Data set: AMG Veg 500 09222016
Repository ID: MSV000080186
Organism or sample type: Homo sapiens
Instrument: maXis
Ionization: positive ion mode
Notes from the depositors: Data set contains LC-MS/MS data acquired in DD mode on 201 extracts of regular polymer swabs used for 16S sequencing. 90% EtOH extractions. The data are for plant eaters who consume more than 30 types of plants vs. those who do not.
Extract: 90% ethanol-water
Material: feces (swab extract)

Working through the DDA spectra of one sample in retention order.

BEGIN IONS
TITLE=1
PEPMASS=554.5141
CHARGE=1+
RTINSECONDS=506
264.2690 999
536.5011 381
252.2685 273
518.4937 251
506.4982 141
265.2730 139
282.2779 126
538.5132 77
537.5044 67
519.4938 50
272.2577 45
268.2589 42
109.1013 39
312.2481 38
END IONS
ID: Ion C34H68NO4+, likely [M+H]+ of C34H67NO4; structure open. Likely class: Organooxygen compounds.
Peaks:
  536.5011 C34H66NO3+ loss of H2O
  518.4937 C34H64NO2+ loss of 2 H2O
  282.2779 C18H36NO+
  272.2577 C16H34NO2+
  264.2690 C18H34N+
  252.2685 C17H34N+

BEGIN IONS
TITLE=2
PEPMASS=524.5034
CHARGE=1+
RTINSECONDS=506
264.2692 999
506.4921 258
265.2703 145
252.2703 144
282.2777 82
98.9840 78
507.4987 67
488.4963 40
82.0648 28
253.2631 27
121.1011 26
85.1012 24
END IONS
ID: Level 3: Cer 18:1;O2/15:0 | C33H65NO3 | [M+H]+. Double-bond positions are not determined.
Peaks:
  506.4921 C33H64NO2+ loss of H2O
  282.2777 C18H36NO+
  264.2692 C18H34N+

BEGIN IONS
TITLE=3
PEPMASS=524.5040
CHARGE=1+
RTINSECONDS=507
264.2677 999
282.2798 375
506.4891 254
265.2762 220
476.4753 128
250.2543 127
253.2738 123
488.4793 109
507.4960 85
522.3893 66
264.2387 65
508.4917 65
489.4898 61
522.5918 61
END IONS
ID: Level 3: Cer 18:1;O2/15:0 | C33H65NO3 | [M+H]+. Double-bond positions are not determined.
Peaks:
  282.2798 C18H36NO+
  264.2677 C18H34N+

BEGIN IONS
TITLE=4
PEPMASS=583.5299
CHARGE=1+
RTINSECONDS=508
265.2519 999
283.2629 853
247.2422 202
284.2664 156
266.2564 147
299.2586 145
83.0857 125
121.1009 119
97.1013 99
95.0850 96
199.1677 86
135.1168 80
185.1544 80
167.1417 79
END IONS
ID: Ion C36H71O5+, likely [M+H]+ of C36H70O5; structure open. Likely class: Fatty Acyls.
Peaks:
  299.2586 C18H35O3+
  283.2629 C18H35O2+
  265.2519 C18H33O+
  247.2422 C18H31+
  135.1168 C10H15+
  121.1009 C9H13+
  97.1013 C7H13+
  95.0850 C7H11+
  83.0857 C6H11+
Ranked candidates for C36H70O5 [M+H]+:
  12-(12-hydroxyoctadecanoyloxy)octadecanoic acid, CCCCCCC(O)CCCCCCCCCCC(=O)OC(CCCCCC)CCCCCCCCCCC(=O)O (0.13)
  12-(7-hydroxyoctadecanoyloxy)octadecanoic acid, CCCCCCCCCCCC(O)CCCCCC(=O)OC(CCCCCC)CCCCCCCCCCC(=O)O (0.06)
  not listed (0.81)

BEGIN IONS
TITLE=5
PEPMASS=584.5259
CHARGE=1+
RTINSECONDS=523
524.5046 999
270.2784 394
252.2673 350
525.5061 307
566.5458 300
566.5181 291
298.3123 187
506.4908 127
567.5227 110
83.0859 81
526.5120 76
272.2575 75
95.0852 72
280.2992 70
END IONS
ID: Ion C35H70NO5+, likely [M+H]+ of C35H69NO5; structure open.
Peaks:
  524.5046 C33H66NO3+ loss of C2H4O2
  506.4908 C33H64NO2+ loss of C2H6O3
  280.2992 C19H38N+
  272.2575 C16H34NO2+
  270.2784 C17H36NO+
  252.2673 C17H34N+
  95.0852 C7H11+
  83.0859 C6H11+

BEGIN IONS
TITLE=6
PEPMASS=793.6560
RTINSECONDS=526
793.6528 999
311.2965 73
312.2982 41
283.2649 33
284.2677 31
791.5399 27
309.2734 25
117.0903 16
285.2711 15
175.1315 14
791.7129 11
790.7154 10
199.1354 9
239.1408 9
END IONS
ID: Not annotated.

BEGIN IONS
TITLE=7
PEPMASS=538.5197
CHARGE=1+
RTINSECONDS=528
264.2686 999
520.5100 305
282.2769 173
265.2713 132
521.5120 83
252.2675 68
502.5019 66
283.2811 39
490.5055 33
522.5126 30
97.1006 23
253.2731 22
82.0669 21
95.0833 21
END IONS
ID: [M+H]+ of Cer 18:1;O2/16:0, C34H67NO3 (rule-based lipid annotation). Double-bond positions are not determined.
Peaks:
  520.5100 C34H66NO2+ loss of H2O
  264.2686 C18H34N+
  252.2675 C17H34N+

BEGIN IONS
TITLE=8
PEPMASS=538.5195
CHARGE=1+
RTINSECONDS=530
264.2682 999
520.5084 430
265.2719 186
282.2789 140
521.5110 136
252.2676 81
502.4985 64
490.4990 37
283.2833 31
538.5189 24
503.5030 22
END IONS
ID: Head-group and chain ions give ceramide: Cer 18:1;O2/16:0, C34H67NO3, [M+H]+. Double-bond positions are not determined.
Peaks:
  538.5189 precursor
  520.5084 C34H66NO2+ loss of H2O
  502.4985 C34H64NO+ loss of 2 H2O
  282.2789 C18H36NO+
  264.2682 C18H34N+
  252.2676 C17H34N+

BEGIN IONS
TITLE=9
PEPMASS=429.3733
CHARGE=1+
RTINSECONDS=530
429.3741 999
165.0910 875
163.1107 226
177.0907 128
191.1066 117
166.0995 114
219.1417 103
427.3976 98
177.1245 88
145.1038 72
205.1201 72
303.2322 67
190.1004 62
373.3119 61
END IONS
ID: Composition C29H49O2+; not identified further.
Peaks:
  429.3741 precursor
  303.2322 C20H31O2+ loss of C9H18
  191.1066 C12H15O2+
  177.0907 C11H13O2+
  166.0995 C10H14O2+•
  165.0910 C10H13O2+
  163.1107 C11H15O+

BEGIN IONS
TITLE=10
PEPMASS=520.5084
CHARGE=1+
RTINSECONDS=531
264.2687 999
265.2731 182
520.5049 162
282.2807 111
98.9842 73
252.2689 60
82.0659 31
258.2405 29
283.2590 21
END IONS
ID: Tentative composition C34H66NO2+. This ion alone may not settle the call.
Peaks:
  520.5049 precursor
  264.2687 C18H34N+
  252.2689 C17H34N+

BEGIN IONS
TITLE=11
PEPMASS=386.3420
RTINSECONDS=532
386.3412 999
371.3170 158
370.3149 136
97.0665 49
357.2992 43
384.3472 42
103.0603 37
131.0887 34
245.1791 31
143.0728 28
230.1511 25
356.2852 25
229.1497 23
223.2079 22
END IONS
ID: Unknown.

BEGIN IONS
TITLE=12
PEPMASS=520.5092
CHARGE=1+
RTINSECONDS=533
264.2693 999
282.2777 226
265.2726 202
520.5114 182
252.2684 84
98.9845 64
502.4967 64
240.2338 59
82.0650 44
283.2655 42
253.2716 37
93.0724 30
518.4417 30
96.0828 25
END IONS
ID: Composition C34H66NO2+; not identified further. Likely class: Sphingolipids.
Peaks:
  520.5114 precursor
  502.4967 C34H64NO+ loss of H2O
  282.2777 C18H36NO+
  264.2693 C18H34N+
  252.2684 C17H34N+
  82.0650 C5H8N+
